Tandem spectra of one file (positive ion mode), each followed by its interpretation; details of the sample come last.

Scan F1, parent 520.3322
> 30 % at m/z 89.0593 [C4H9O2+]	133.0851 [C6H13O3+]	177.1118 [C8H17O4+].
5–30 % at m/z 134.0888	221.1382 [C10H21O5+]	267.1561	281.1350	291.1201	503.3053 [C22H47O12+]	517.2228.
Call: Formula C22H46O12, ion [M+NH4]+. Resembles undecaethylene glycol (OCCOCCOCCOCCOCCOCCOCCOCCOCCOCCOCCO) but not peak for peak; possibly an isomer. Elutes at 3.2 min.

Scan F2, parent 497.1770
> 30 % at m/z 497.1775 [C25H30NaO9+ precursor].
5–30 % at m/z 233.0777	277.0679	381.0938 [C19H18NaO7+]	382.0971.
≤ 5 % at m/z 129.0512 [C4H10NaO3+]	234.0802	261.1090	278.0721	375.1409.
Call: Ion C25H30NaO9+, likely [M+Na]+ of C25H30O9; structure open. Elutes at 5.7 min.

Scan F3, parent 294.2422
> 30 % at m/z 224.2010 [C14H26NO+].
5–30 % at m/z 93.0685 [C7H9+]	95.0849 [C7H11+]	107.0855 [C8H11+]	133.0636 [C9H9O+]	154.1215 [C9H16NO+]	215.0240	225.2030	234.2227 [C16H28N+]	276.2303 [C18H30NO+].
Call: The ion is C18H32NO2+. Elutes at 5.5 min.

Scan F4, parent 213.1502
> 30 % at m/z 105.0338 [C7H5O+]	149.0608.
5–30 % at m/z 77.0396 [C6H5+]	79.0544 [C6H7+]	81.0706 [C6H9+]	91.0543 [C7H7+]	93.0704 [C7H9+]	95.0499 [C6H7O+]	107.0853 [C8H11+]	135.1180 [C10H15+].
Call: The ion is C12H21O3+. Elutes at 4.7 min.

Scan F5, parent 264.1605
> 30 % at m/z 134.0967 [C9H12N+].
5–30 % at m/z 117.0700 [C9H9+]	125.0607 [C7H9O2+]	135.1013	145.0889	146.0964 [C10H12N+]	165.0932	183.1002 [C10H15O3+]	246.1508 [C15H20NO2+]	264.1611 [C15H22NO3+ precursor].
Call: Level 4: C15H21NO3 | [M+H]+. Elutes at 4.9 min.

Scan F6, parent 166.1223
> 30 % at m/z 109.0520	166.1229 [C10H16NO+ precursor].
5–30 % at m/z 80.0491 [C5H6N+]	84.9601	105.0410	107.0731	108.0675	120.0818 [C8H10N+]	122.0603 [C7H8NO+]	164.1423.
Call: The ion is C10H16NO+. Elutes at 2.9 min.

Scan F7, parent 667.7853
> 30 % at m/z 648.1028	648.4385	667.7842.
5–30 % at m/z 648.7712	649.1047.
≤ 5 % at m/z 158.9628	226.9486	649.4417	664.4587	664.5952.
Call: No confident match or formula. Elutes at 11.1 min.

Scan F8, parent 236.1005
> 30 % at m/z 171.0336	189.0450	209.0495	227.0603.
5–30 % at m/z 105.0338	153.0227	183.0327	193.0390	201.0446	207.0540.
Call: No confident match or formula. Elutes at 4.8 min.

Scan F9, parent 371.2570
> 30 % at m/z 145.0998 [C11H13+]	147.1158 [C11H15+]	307.2423 [C23H31+]	325.2522 [C23H33O+].
5–30 % at m/z 119.0839 [C9H11+]	159.1158 [C12H15+]	161.1316 [C12H17+]	199.1466 [C15H19+]	213.1634 [C16H21+]	369.2601.
Call: The ion is C24H35O3+. Elutes at 5.7 min.

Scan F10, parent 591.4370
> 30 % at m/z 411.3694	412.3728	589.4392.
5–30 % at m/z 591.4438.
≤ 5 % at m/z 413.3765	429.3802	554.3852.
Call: No annotation. Elutes at 7.9 min.

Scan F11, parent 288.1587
> 30 % at m/z 131.0482 [C9H7O+]	135.0434 [C8H7O2+]	161.0589 [C10H9O2+]	201.0539 [C12H9O3+].
5–30 % at m/z 86.0963 [C5H12N+]	103.0540 [C8H7+]	112.0743 [C6H10NO+]	115.0532 [C9H7+]	171.0436 [C11H7O2+]	288.1585 [C17H22NO3+ precursor].
Call: Ion C17H22NO3+, likely [M+H]+ of C17H21NO3; structure open. Class: Benzodioxoles. Elutes at 5.5 min.
Structure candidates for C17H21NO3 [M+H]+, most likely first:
5-(1,3-benzodioxol-5-yl)-1-piperidin-1-ylpent-4-en-1-one, O=C(CCC=Cc1ccc2c(c1)OCO2)N1CCCCC1 (in silico), p=15%
none of these, p=85%

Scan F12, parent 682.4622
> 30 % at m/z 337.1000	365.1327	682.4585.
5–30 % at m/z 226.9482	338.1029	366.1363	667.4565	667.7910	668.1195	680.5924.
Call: No annotation. Elutes at 11.3 min.

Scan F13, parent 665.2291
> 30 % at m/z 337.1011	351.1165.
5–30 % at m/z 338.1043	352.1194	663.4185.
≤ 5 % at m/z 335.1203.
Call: No annotation. Elutes at 6.3 min.

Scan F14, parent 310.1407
> 30 % at m/z 134.0960 [C9H12N+].
5–30 % at m/z 93.0695 [C7H9+]	105.0691 [C8H9+]	107.0846	109.1008 [C8H13+]	119.0835	133.0997	151.1089 [C8H16NaO+]	186.1309	290.2104.
Call: Ion C17H21NNaO3+, likely [M+Na]+ of C17H21NO3; structure open. Class: Benzodioxoles. This ion alone may not settle the call. Elutes at 5.5 min.

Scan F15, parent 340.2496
> 30 % at m/z 150.1281 [C10H16N+].
5–30 % at m/z 94.0634 [C6H8N+]	95.0731	105.0328 [C7H5O+]	105.0692 [C8H9+]	122.0967 [C8H12N+]	133.1015 [C10H13+]	151.1310	163.0746 [C10H11O2+]	322.2401 [C19H32NO3+].
Call: Ion C19H34NO4+, likely [M+H]+ of C19H33NO4; structure open. Elutes at 4.9 min.

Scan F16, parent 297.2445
> 30 % at m/z 95.0864 [C7H11+]	109.1012 [C8H13+]	135.1180 [C10H15+]	153.1274 [C10H17O+]	169.1238	183.1394 [C11H19O2+].
5–30 % at m/z 81.0698 [C6H9+]	93.0704 [C7H9+]	121.1026 [C9H13+]	169.1606.
Call: The ion is C18H33O3+. Elutes at 7.0 min.

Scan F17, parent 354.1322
> 30 % at m/z 105.0313	163.0725 [C8H12NaO2+].
5–30 % at m/z 106.0347	199.0413	303.0669.
≤ 5 % at m/z 95.0472	145.0626	181.0319	239.0743	343.0941.
Call: The ion is C18H21NNaO5+. This ion alone may not settle the call. Elutes at 6.8 min.

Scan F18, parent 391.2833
> 30 % at m/z 145.1003 [C11H13+]	309.2571 [C23H33+]	355.2622 [C24H35O2+].
5–30 % at m/z 147.1163 [C11H15+]	149.1318 [C11H17+]	199.1476 [C15H19+]	201.1632 [C15H21+]	215.1786 [C16H23+]	310.2606	337.2517 [C24H33O+].
Call: [M+H]+, C24H38O4, CC(CCC(=O)O)C1CCC2C3CCC4CC(O)CCC4(C)C3CC(=O)C12C, 12-Ketolithocholic acid [level 2]. Elutes at 5.7 min.

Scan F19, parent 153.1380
> 30 % at m/z 96.0676	153.1379 [C9H17N2+ precursor].
5–30 % at m/z 95.0599 [C5H7N2+]	109.0749 [C6H9N2+].
≤ 5 % at m/z 81.0445	83.0592 [C4H7N2+]	91.0542	95.0849	97.0707	110.0814.
Call: The ion is C9H17N2+. Elutes at 3.0 min.

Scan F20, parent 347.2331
> 30 % at m/z 149.0706 [C8H9N2O+]	175.0867 [C10H11N2O+]	221.0917 [C11H13N2O3+]	347.2338 [C20H31N2O3+ precursor].
5–30 % at m/z 158.0602 [C10H8NO+]	192.0659 [C10H10NO3+]	218.0813 [C12H12NO3+]	270.1865 [C18H24NO+]	287.2126 [C18H27N2O+]	330.2086 [C20H28NO3+].
Call: Ion C20H31N2O3+, likely [M+H]+ of C20H30N2O3; structure open. Elutes at 5.3 min.

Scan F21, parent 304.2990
> 30 % at m/z 304.3005 [C21H38N+ precursor].
5–30 % at m/z 80.0502 [C5H6N+].
≤ 5 % at m/z 302.1418	302.2880.
Call: The ion is C21H38N+. Class: Pyridines and derivatives. Elutes at 12.1 min.

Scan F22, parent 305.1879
> 30 % at m/z 180.1025 [C10H14NO2+].
5–30 % at m/z 95.0855 [C7H11+]	108.0810 [C7H10N+]	120.0812 [C8H10N+]	124.0759 [C7H10NO+]	138.0913 [C8H12NO+]	162.0924 [C10H12NO+]	166.0874 [C9H12NO2+]	181.1058	245.1660 [C15H21N2O+].
Call: The ion is C17H25N2O3+. Elutes at 3.7 min.

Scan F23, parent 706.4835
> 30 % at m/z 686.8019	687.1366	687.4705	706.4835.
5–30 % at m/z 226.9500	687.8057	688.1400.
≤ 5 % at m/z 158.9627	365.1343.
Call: No confident match or formula. Elutes at 11.7 min.

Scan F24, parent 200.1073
> 30 % at m/z 109.0520	200.1077 [C13H14NO+ precursor].
5–30 % at m/z 80.0505 [C5H6N+]	106.0644 [C7H8N+]	107.0734	108.0444 [C6H6NO+]	174.9807	176.9812	185.0847	194.9931.
Call: Ion C13H14NO+, likely [M+H]+ of C13H13NO; structure open. Class: Benzene and substituted derivatives. Elutes at 5.1 min.

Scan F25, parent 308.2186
> 30 % at m/z 164.1053 [C10H14NO+]	192.1366 [C12H18NO+].
5–30 % at m/z 119.0859 [C9H11+]	122.0565	133.1005 [C10H13+]	178.1203 [C11H16NO+]	193.1410	262.2134 [C17H28NO+]	290.2084 [C18H28NO2+]	291.2777.
Call: Ion C18H30NO3+, likely [M+H]+ of C18H29NO3; structure open. Elutes at 6.3 min.
Structure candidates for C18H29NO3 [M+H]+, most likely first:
CCCCCc1ccc(C(=O)CCCCCCCC(=O)O)[nH]1 (in silico), p=15%
none of these, p=85%

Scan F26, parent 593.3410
> 30 % at m/z 344.1769	345.1844 [C24H25O2+]	470.2711 [C31H36NO3+].
5–30 % at m/z 343.1697 [C24H23O2+]	346.1874	468.2550 [C31H34NO3+]	469.2613 [C28H37O6+]	471.2744	591.3260	593.3409.
Call: Ion C33H45N4O6+, likely [M+H]+ of C33H44N4O6; structure open. Elutes at 4.1 min.
Structure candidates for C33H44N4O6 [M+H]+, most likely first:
Urobilinogen, CCC1=C(C)C(Cc2[nH]c(Cc3[nH]c(CC4NC(=O)C(C)=C4CC)c(C)c3CCC(=O)O)c(CCC(=O)O)c2C)NC1=O, p=49%
CCC1=C(C)C(Cc2[nH]c(Cc3[nH]c(CC4NC(=O)C(CC)=C4C)c(C)c3CCC(=O)O)c(CCC(=O)O)c2C)NC1=O, p=3%
CCC=C(C)C(Cc1[nH]c(C=C2N=C(CC3NC(=O)C(C)=C3CC)C(C)=C2CCC(=O)O)c(CCC(=O)O)c1C)NC=O, p=3%
none of these, p=45%

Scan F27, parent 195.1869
> 30 % at m/z 152.1320	195.1873.
5–30 % at m/z 95.0611 [C5H7N2+]	109.0757 [C6H9N2+]	138.1161	151.1227 [C9H15N2+]	153.1381	179.1562.
≤ 5 % at m/z 139.1227 [C8H15N2+]	165.1406.
Call: The ion is C12H23N2+. Elutes at 3.9 min.

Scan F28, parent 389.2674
> 30 % at m/z 145.1004 [C11H13+]	147.1163 [C11H15+]	325.2511 [C23H33O+]	353.2469 [C24H33O2+].
5–30 % at m/z 199.1469 [C15H19+]	213.1626 [C16H21+]	307.2409 [C23H31+]	326.2553	335.2357 [C24H31O+]	371.2561 [C24H35O3+].
Call: The ion is C24H37O4+. Elutes at 5.7 min.

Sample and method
Organism: Homo sapiens
Instrument: impact
Preparation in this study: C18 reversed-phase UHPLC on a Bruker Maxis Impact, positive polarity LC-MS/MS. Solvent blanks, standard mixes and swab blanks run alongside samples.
Sample metadata: method: C18 RP-UHPLC, positive mode, Bruker Maxis Impact; material: Stool
Title: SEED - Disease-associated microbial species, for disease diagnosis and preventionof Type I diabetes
